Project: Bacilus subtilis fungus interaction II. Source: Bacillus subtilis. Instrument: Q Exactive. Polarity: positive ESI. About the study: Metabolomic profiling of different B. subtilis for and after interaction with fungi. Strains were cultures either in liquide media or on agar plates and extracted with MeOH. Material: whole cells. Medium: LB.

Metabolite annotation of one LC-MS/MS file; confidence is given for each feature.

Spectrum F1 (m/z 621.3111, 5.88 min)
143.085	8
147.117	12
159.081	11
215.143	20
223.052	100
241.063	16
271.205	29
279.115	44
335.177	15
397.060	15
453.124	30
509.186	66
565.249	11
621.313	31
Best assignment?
Likely formula C33H50O7P2 ([M+H]+, ion C33H51O7P2+). (p = 0.95).
Peaks:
621.313 C33H51O7P2+ precursor
565.249 C29H43O7P2+ (C4H8 lost)
509.186 C25H35O7P2+ (C8H16 lost)
453.124 C21H27O7P2+ (C12H24 lost)
397.060 C17H19O7P2+
335.177 C19H28O3P+
279.115 C15H20O3P+
271.205 C19H27O+
241.063 C11H14O4P+
223.052 C11H12O3P+
215.143 C15H19O+
159.081 C11H11O+
147.117 C11H15+
143.085 C11H11+
Ranked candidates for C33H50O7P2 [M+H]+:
0.30 CC(C)(C)c1ccc(OP2OCC3(CO2)COP(=O)(Oc2ccc(C(C)(C)C)cc2C(C)(C)C)OC3)c(C(C)(C)C)c1
0.04 CC(C)(C)c1ccc(OP2(=O)OCC3(CO2)COP(=O)(c2ccc(C(C)(C)C)cc2C(C)(C)C)OC3)c(C(C)(C)C)c1 (in silico)
0.66 other

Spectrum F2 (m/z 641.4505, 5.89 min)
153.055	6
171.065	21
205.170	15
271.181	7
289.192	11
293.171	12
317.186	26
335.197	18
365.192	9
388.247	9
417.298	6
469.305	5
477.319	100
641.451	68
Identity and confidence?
The ion is C36H62N2NaO6+. This ion alone may not settle the call. (p = 0.90).
Peaks:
641.451 C36H62N2NaO6+ precursor
469.305 C26H42N2NaO4+ (C10H20O2 lost)
365.192 C18H30NaO6+
271.181 C17H23N2O+
205.170 C13H21N2+
171.065 C8H11O4+
153.055 C8H9O3+

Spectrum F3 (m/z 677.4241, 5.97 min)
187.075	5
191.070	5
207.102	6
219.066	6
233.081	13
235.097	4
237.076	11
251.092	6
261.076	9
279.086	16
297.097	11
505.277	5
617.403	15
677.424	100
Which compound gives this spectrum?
Unassigned.

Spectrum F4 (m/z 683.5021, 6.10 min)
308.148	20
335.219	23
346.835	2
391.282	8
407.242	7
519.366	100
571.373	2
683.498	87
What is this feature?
No annotation.

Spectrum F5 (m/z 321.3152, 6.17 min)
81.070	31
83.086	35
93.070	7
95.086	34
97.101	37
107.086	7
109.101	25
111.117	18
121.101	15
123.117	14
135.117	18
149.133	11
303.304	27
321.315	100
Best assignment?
The ion is C22H41O+. (p = 1.00).
Peaks:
321.315 C22H41O+ precursor
303.304 C22H39+ (H2O lost)
149.133 C11H17+ (C11H24O lost)
135.117 C10H15+ (C12H26O lost)
123.117 C9H15+ (C13H26O lost)
121.101 C9H13+
111.117 C8H15+
109.101 C8H13+
107.086 C8H11+
97.101 C7H13+
95.086 C7H11+
93.070 C7H9+
83.086 C6H11+
81.070 C6H9+

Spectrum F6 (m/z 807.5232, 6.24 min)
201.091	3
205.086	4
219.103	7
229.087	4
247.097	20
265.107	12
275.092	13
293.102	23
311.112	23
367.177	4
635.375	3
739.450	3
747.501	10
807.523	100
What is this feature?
Unknown.

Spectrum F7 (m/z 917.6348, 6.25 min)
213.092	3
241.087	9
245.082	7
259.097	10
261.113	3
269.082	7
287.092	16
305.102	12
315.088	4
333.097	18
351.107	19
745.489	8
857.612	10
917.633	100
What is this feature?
Unknown.

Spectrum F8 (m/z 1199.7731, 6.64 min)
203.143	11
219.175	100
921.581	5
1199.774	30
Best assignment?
Best structure, with high confidence: Antioxidant 1010, CC(C)(C)c1cc(CCC(=O)OCC(COC(=O)CCc2cc(C(C)(C)C)c(O)c(C(C)(C)C)c2)(COC(=O)CCc2cc(C(C)(C)C)c(O)c(C(C)(C)C)c2)COC(=O)CCc2cc(C(C)(C)C)c(O)c(C(C)(C)C)c2)cc(C(C)(C)C)c1O (C73H108O12, [M+Na]+). (p = 0.95).
Peaks:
1199.774 C73H108NaO12+ precursor
921.581 C56H82NaO9+
219.175 C15H23O+ (piece *Cc1cc(C(C)(C)C)c(O)c(C(C)(C)C)c1)
203.143 C14H19O+
Ranked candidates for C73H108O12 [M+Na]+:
0.95 Antioxidant 1010, CC(C)(C)c1cc(CCC(=O)OCC(COC(=O)CCc2cc(C(C)(C)C)c(O)c(C(C)(C)C)c2)(COC(=O)CCc2cc(C(C)(C)C)c(O)c(C(C)(C)C)c2)COC(=O)CCc2cc(C(C)(C)C)c(O)c(C(C)(C)C)c2)cc(C(C)(C)C)c1O
0.05 other
